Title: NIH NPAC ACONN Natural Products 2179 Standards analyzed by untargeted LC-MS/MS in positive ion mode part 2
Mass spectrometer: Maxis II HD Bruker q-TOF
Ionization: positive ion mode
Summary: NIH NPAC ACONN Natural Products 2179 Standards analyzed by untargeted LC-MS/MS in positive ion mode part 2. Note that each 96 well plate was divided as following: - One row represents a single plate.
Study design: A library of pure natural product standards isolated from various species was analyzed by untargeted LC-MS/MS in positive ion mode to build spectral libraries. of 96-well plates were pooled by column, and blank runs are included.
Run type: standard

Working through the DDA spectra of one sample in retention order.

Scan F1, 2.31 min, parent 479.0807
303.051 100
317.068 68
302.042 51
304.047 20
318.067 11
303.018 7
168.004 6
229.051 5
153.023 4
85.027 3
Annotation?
Main product ions: 317.068 C16H13O7+, 303.051 C15H11O7+. Quercetin-3-O-glucuronide, O=C(O)C1OC(Oc2c(-c3ccc(O)c(O)c3)oc3cc(O)cc(O)c3c2=O)C(O)C(O)C1O or a close isomer (C21H18O13, [M+H]+). Estimated probability 0.96.
Candidates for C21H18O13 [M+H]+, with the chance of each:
- Quercetin-3-O-glucuronide, O=C(O)C1OC(Oc2c(-c3ccc(O)c(O)c3)oc3cc(O)cc(O)c3c2=O)C(O)C(O)C1O: 0.42
- something else: 0.58

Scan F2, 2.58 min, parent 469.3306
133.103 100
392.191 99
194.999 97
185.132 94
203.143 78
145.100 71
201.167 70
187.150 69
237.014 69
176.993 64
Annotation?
Composition C30H45O4+; not identified further. Estimated probability 0.97.

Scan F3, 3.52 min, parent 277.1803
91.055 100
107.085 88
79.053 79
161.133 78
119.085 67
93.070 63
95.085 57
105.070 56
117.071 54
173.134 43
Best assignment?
Main product ions: 107.085 C8H11+, 91.055 C7H7+. Composition C17H25O3+; not identified further. Estimated probability 0.99.

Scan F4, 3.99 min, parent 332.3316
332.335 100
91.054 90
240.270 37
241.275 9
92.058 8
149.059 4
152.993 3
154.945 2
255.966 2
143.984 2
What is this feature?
Composition C23H42N+; not identified further. Estimated probability 1.00.
